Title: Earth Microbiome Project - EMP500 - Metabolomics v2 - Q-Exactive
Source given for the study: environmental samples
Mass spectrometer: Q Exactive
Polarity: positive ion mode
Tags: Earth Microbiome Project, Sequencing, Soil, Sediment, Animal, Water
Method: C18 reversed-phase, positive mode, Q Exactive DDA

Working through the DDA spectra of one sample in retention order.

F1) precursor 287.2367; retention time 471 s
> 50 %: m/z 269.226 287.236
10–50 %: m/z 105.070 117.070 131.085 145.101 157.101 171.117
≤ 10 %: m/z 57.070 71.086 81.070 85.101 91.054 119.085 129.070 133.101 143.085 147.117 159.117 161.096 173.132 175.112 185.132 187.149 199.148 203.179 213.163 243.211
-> The ion is C20H31O+. Estimated probability 1.00.
Annotated peaks: 57.070 = C4H9+; 71.086 = C5H11+; 81.070 = C6H9+; 85.101 = C6H13+; 91.054 = C7H7+; 105.070 = C8H9+; 117.070 = C9H9+; 119.085 = C9H11+; 129.070 = C10H9+; 131.085 = C10H11+; 133.101 = C10H13+; 143.085 = C11H11+; 147.117 = C11H15+; 157.101 = C12H13+; 159.117 = C12H15+; 161.096 = C11H13O+; 171.117 = C13H15+; 173.132 = C13H17+; 175.112 = C12H15O+; 185.132 = C14H17+; 187.149 = C14H19+; 199.148 = C15H19+; 203.179 = C15H23+; 213.163 = C16H21+; 243.211 = C18H27+; 269.226 = C20H29+; 287.236 = C20H31O+ precursor

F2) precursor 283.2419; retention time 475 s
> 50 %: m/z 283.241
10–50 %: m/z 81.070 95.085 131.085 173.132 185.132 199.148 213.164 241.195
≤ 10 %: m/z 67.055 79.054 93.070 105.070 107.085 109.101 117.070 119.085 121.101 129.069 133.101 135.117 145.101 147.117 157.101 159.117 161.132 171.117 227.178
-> Best ion formula, uncertain: C21H31+. Estimated probability 0.67.
Annotated peaks: 67.055 = C5H7+; 79.054 = C6H7+; 81.070 = C6H9+; 93.070 = C7H9+; 95.085 = C7H11+; 105.070 = C8H9+; 107.085 = C8H11+; 109.101 = C8H13+; 117.070 = C9H9+; 119.085 = C9H11+; 121.101 = C9H13+; 129.069 = C10H9+; 131.085 = C10H11+; 133.101 = C10H13+; 135.117 = C10H15+; 147.117 = C11H15+; 157.101 = C12H13+; 159.117 = C12H15+; 161.132 = C12H17+; 171.117 = C13H15+; 173.132 = C13H17+; 185.132 = C14H17+; 199.148 = C15H19+; 213.164 = C16H21+; 227.178 = C17H23+; 241.195 = C18H25+; 283.241 = C21H31+ precursor

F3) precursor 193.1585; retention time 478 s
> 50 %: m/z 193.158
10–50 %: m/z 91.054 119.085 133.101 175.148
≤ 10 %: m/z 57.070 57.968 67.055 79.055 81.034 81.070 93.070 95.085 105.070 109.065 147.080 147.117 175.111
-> The ion is C13H21O+. Estimated probability 1.00.
Annotated peaks: 57.070 = C4H9+; 67.055 = C5H7+; 79.055 = C6H7+; 81.034 = C5H5O+; 81.070 = C6H9+; 91.054 = C7H7+; 93.070 = C7H9+; 95.085 = C7H11+; 105.070 = C8H9+; 109.065 = C7H9O+; 119.085 = C9H11+; 133.101 = C10H13+; 147.117 = C11H15+; 175.148 = C13H19+; 193.158 = C13H21O+ precursor

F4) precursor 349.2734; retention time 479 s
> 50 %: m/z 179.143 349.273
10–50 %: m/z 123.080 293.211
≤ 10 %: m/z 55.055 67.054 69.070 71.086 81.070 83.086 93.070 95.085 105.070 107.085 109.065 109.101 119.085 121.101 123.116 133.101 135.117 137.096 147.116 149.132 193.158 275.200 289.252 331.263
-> The ion is C22H37O3+. Estimated probability 0.99.
Annotated peaks: 69.070 = C5H9+; 81.070 = C6H9+; 93.070 = C7H9+; 95.085 = C7H11+; 107.085 = C8H11+; 109.065 = C7H9O+; 109.101 = C8H13+; 119.085 = C9H11+; 121.101 = C9H13+; 123.080 = C8H11O+; 133.101 = C10H13+; 137.096 = C9H13O+; 179.143 = C12H19O+; 293.211 = C18H29O3+; 331.263 = C22H35O2+; 349.273 = C22H37O3+ precursor

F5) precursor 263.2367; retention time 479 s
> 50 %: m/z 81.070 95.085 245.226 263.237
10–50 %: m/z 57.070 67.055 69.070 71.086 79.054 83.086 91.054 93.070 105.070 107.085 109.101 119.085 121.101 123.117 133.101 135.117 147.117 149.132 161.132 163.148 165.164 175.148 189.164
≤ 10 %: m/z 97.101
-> The ion is C18H31O+. Class: Fatty Acyls. Estimated probability 1.00.
Annotated peaks: 57.070 = C4H9+; 67.055 = C5H7+; 69.070 = C5H9+; 71.086 = C5H11+; 79.054 = C6H7+; 81.070 = C6H9+; 83.086 = C6H11+; 91.054 = C7H7+; 93.070 = C7H9+; 95.085 = C7H11+; 97.101 = C7H13+; 105.070 = C8H9+; 107.085 = C8H11+; 109.101 = C8H13+; 119.085 = C9H11+; 121.101 = C9H13+; 123.117 = C9H15+; 133.101 = C10H13+; 135.117 = C10H15+; 147.117 = C11H15+; 149.132 = C11H17+; 161.132 = C12H17+; 163.148 = C12H19+; 165.164 = C12H21+; 175.148 = C13H19+; 189.164 = C14H21+; 245.226 = C18H29+; 263.237 = C18H31O+ precursor

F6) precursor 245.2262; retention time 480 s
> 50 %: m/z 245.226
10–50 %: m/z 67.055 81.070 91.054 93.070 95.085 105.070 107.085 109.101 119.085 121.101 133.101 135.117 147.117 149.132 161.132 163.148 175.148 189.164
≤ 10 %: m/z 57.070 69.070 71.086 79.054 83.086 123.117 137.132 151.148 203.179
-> The ion is C18H29+. Estimated probability 1.00.
Annotated peaks: 57.070 = C4H9+; 67.055 = C5H7+; 69.070 = C5H9+; 71.086 = C5H11+; 79.054 = C6H7+; 81.070 = C6H9+; 83.086 = C6H11+; 91.054 = C7H7+; 93.070 = C7H9+; 95.085 = C7H11+; 105.070 = C8H9+; 107.085 = C8H11+; 109.101 = C8H13+; 119.085 = C9H11+; 121.101 = C9H13+; 123.117 = C9H15+; 133.101 = C10H13+; 135.117 = C10H15+; 137.132 = C10H17+; 147.117 = C11H15+; 149.132 = C11H17+; 151.148 = C11H19+; 161.132 = C12H17+; 163.148 = C12H19+; 175.148 = C13H19+; 189.164 = C14H21+; 203.179 = C15H23+; 245.226 = C18H29+ precursor

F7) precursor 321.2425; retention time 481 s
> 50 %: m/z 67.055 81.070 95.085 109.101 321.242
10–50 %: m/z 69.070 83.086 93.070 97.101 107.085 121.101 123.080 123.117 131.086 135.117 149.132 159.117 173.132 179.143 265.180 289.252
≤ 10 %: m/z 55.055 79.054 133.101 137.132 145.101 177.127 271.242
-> The ion is C20H33O3+. Estimated probability 1.00.
Annotated peaks: 55.055 = C4H7+; 67.055 = C5H7+; 69.070 = C5H9+; 79.054 = C6H7+; 81.070 = C6H9+; 83.086 = C6H11+; 93.070 = C7H9+; 95.085 = C7H11+; 97.101 = C7H13+; 107.085 = C8H11+; 109.101 = C8H13+; 121.101 = C9H13+; 123.080 = C8H11O+; 123.117 = C9H15+; 131.086 = C10H11+; 133.101 = C10H13+; 135.117 = C10H15+; 137.132 = C10H17+; 149.132 = C11H17+; 159.117 = C12H15+; 173.132 = C13H17+; 177.127 = C12H17O+; 179.143 = C12H19O+; 265.180 = C16H25O3+; 321.242 = C20H33O3+ precursor

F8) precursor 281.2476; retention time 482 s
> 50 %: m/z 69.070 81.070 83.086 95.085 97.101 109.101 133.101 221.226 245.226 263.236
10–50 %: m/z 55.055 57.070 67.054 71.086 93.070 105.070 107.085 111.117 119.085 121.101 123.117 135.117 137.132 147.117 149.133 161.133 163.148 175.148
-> The ion is C18H33O2+. Class: Fatty Acyls. Estimated probability 1.00.
Annotated peaks: 55.055 = C4H7+; 57.070 = C4H9+; 67.054 = C5H7+; 69.070 = C5H9+; 71.086 = C5H11+; 81.070 = C6H9+; 83.086 = C6H11+; 93.070 = C7H9+; 95.085 = C7H11+; 97.101 = C7H13+; 105.070 = C8H9+; 107.085 = C8H11+; 109.101 = C8H13+; 111.117 = C8H15+; 119.085 = C9H11+; 121.101 = C9H13+; 123.117 = C9H15+; 133.101 = C10H13+; 135.117 = C10H15+; 137.132 = C10H17+; 147.117 = C11H15+; 149.133 = C11H17+; 163.148 = C12H19+; 221.226 = C16H29+; 245.226 = C18H29+; 263.236 = C18H31O+

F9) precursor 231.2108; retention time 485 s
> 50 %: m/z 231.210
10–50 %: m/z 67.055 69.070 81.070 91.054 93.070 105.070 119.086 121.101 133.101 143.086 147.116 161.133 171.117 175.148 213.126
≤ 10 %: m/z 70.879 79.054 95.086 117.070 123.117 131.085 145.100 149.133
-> The ion is C17H27+. Estimated probability 1.00.
Annotated peaks: 67.055 = C5H7+; 69.070 = C5H9+; 79.054 = C6H7+; 81.070 = C6H9+; 91.054 = C7H7+; 93.070 = C7H9+; 95.086 = C7H11+; 105.070 = C8H9+; 117.070 = C9H9+; 119.086 = C9H11+; 121.101 = C9H13+; 123.117 = C9H15+; 131.085 = C10H11+; 133.101 = C10H13+; 147.116 = C11H15+; 149.133 = C11H17+; 161.133 = C12H17+; 175.148 = C13H19+; 231.210 = C17H27+ precursor

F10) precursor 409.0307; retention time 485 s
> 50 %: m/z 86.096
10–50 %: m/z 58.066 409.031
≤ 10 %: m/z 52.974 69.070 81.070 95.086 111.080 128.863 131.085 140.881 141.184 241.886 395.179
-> No confident match or formula.

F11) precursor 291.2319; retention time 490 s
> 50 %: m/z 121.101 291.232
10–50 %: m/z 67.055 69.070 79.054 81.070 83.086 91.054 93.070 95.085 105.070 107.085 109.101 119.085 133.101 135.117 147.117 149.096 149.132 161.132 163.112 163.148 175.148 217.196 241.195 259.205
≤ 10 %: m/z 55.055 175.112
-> The ion is C19H31O2+. Class: Fatty Acyls. Estimated probability 1.00.
Annotated peaks: 55.055 = C4H7+; 67.055 = C5H7+; 69.070 = C5H9+; 79.054 = C6H7+; 81.070 = C6H9+; 83.086 = C6H11+; 91.054 = C7H7+; 93.070 = C7H9+; 95.085 = C7H11+; 105.070 = C8H9+; 107.085 = C8H11+; 109.101 = C8H13+; 119.085 = C9H11+; 121.101 = C9H13+; 133.101 = C10H13+; 135.117 = C10H15+; 147.117 = C11H15+; 149.096 = C10H13O+; 149.132 = C11H17+; 161.132 = C12H17+; 163.112 = C11H15O+; 163.148 = C12H19+; 175.112 = C12H15O+; 175.148 = C13H19+; 217.196 = C16H25+; 241.195 = C18H25+; 259.205 = C18H27O+; 291.232 = C19H31O2+ precursor

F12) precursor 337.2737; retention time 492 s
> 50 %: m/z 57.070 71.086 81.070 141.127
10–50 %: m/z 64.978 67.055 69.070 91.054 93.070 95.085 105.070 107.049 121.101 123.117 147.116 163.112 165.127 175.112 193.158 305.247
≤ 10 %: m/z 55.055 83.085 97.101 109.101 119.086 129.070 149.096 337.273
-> The ion is C21H37O3+. Estimated probability 1.00.
Annotated peaks: 55.055 = C4H7+; 57.070 = C4H9+; 67.055 = C5H7+; 69.070 = C5H9+; 71.086 = C5H11+; 81.070 = C6H9+; 83.085 = C6H11+; 91.054 = C7H7+; 93.070 = C7H9+; 95.085 = C7H11+; 97.101 = C7H13+; 105.070 = C8H9+; 107.049 = C7H7O+; 109.101 = C8H13+; 119.086 = C9H11+; 121.101 = C9H13+; 123.117 = C9H15+; 129.070 = C10H9+; 141.127 = C9H17O+; 147.116 = C11H15+; 149.096 = C10H13O+; 163.112 = C11H15O+; 165.127 = C11H17O+; 175.112 = C12H15O+; 193.158 = C13H21O+; 305.247 = C20H33O2+; 337.273 = C21H37O3+ precursor

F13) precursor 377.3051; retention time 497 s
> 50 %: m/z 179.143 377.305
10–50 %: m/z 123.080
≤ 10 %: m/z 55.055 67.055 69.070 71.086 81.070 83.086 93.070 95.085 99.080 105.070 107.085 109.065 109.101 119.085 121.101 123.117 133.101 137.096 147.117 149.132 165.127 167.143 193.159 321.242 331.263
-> C24H41O3+; most likely C24H40O3 as [M+H]+. No structure assigned. Class: Fatty Acyls. Estimated probability 0.87.
Annotated peaks: 69.070 = C5H9+; 71.086 = C5H11+; 81.070 = C6H9+; 95.085 = C7H11+; 109.065 = C7H9O+; 119.085 = C9H11+; 121.101 = C9H13+; 123.080 = C8H11O+; 147.117 = C11H15+; 179.143 = C12H19O+; 321.242 = C20H33O3+; 331.263 = C22H35O2+; 377.305 = C24H41O3+ precursor
Structure candidates for C24H40O3 [M+H]+, most likely first: 0.16 CCCCCc1oc(C=CCCCCCCCCC(=O)OCC)c(C)c1C (in silico); 0.84 something else

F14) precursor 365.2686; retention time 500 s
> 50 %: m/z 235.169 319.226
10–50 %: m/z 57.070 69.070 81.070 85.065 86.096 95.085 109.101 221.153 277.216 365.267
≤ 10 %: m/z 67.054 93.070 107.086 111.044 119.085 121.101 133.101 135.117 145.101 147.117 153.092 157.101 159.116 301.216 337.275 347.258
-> The ion is best explained as C22H37O4+.
Annotated peaks: 57.070 = C4H9+; 67.054 = C5H7+; 69.070 = C5H9+; 81.070 = C6H9+; 85.065 = C5H9O+; 93.070 = C7H9+; 95.085 = C7H11+; 107.086 = C8H11+; 109.101 = C8H13+; 111.044 = C6H7O2+; 119.085 = C9H11+; 121.101 = C9H13+; 133.101 = C10H13+; 135.117 = C10H15+; 147.117 = C11H15+; 157.101 = C12H13+; 159.116 = C12H15+; 221.153 = C14H21O2+; 235.169 = C15H23O2+; 277.216 = C18H29O2+; 301.216 = C20H29O2+; 319.226 = C20H31O3+; 347.258 = C22H35O3+; 365.267 = C22H37O4+ precursor

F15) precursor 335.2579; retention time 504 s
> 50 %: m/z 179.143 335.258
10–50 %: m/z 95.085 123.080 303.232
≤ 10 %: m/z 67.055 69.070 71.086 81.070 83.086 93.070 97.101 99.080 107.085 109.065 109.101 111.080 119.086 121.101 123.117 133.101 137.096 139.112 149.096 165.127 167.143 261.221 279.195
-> The ion is C21H35O3+. Estimated probability 1.00.
Annotated peaks: 67.055 = C5H7+; 69.070 = C5H9+; 71.086 = C5H11+; 81.070 = C6H9+; 93.070 = C7H9+; 95.085 = C7H11+; 99.080 = C6H11O+; 107.085 = C8H11+; 109.065 = C7H9O+; 109.101 = C8H13+; 119.086 = C9H11+; 121.101 = C9H13+; 123.080 = C8H11O+; 133.101 = C10H13+; 137.096 = C9H13O+; 167.143 = C11H19O+; 179.143 = C12H19O+; 279.195 = C17H27O3+; 303.232 = C20H31O2+; 335.258 = C21H35O3+ precursor

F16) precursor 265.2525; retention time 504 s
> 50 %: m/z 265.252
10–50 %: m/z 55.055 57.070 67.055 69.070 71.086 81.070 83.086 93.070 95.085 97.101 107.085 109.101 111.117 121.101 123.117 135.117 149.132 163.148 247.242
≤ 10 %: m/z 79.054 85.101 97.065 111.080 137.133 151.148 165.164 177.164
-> [M+H-H2O]+ of FA 18:1, C18H34O2; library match, given at the level the spectrum supports. Double-bond position and branching are not determined. Class: fatty acid.
Annotated peaks: 55.055 = C4H7+; 57.070 = C4H9+; 67.055 = C5H7+; 69.070 = C5H9+; 71.086 = C5H11+; 79.054 = C6H7+; 81.070 = C6H9+; 83.086 = C6H11+; 85.101 = C6H13+; 93.070 = C7H9+; 95.085 = C7H11+; 97.065 = C6H9O+; 97.101 = C7H13+; 107.085 = C8H11+; 109.101 = C8H13+; 111.080 = C7H11O+; 111.117 = C8H15+; 121.101 = C9H13+; 123.117 = C9H15+; 135.117 = C10H15+; 137.133 = C10H17+; 149.132 = C11H17+; 151.148 = C11H19+; 163.148 = C12H19+; 165.164 = C12H21+; 177.164 = C13H21+; 247.242 = C18H31+; 265.252 = C18H33O+ precursor

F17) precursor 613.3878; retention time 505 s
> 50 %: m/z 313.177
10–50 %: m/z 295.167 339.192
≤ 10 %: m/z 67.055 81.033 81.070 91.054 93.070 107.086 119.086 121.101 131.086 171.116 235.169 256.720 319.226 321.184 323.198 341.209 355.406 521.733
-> No annotation.

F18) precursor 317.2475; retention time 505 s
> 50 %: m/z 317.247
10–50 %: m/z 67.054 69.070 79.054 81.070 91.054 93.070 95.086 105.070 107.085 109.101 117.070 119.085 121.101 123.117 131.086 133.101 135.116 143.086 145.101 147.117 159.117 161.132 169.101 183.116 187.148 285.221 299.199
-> The ion is C21H33O2+. Estimated probability 1.00.
Annotated peaks: 67.054 = C5H7+; 69.070 = C5H9+; 79.054 = C6H7+; 81.070 = C6H9+; 91.054 = C7H7+; 93.070 = C7H9+; 95.086 = C7H11+; 105.070 = C8H9+; 107.085 = C8H11+; 109.101 = C8H13+; 117.070 = C9H9+; 119.085 = C9H11+; 121.101 = C9H13+; 123.117 = C9H15+; 131.086 = C10H11+; 133.101 = C10H13+; 135.116 = C10H15+; 143.086 = C11H11+; 147.117 = C11H15+; 159.117 = C12H15+; 161.132 = C12H17+; 169.101 = C13H13+; 187.148 = C14H19+; 285.221 = C20H29O+; 317.247 = C21H33O2+ precursor

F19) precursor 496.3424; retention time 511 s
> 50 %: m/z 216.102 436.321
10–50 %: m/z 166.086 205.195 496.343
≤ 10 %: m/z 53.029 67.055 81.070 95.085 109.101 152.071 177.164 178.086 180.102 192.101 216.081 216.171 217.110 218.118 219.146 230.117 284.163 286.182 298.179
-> The ion is C31H46NO4+. Estimated probability 1.00.
Annotated peaks: 95.085 = C7H11+; 109.101 = C8H13+; 152.071 = C8H10NO2+; 166.086 = C9H12NO2+; 178.086 = C10H12NO2+; 180.102 = C10H14NO2+; 192.101 = C11H14NO2+; 205.195 = C15H25+; 216.081 = C16H10N+; 216.102 = C13H14NO2+; 230.117 = C14H16NO2+; 436.321 = C29H42NO2+; 496.343 = C31H46NO4+ precursor

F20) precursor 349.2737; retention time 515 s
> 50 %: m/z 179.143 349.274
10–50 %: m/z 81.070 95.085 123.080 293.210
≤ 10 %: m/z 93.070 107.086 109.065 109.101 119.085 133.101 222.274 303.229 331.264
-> The ion is C22H37O3+. Estimated probability 1.00.
Annotated peaks: 81.070 = C6H9+; 93.070 = C7H9+; 95.085 = C7H11+; 107.086 = C8H11+; 109.065 = C7H9O+; 109.101 = C8H13+; 119.085 = C9H11+; 123.080 = C8H11O+; 133.101 = C10H13+; 179.143 = C12H19O+; 293.210 = C18H29O3+; 331.264 = C22H35O2+; 349.274 = C22H37O3+ precursor
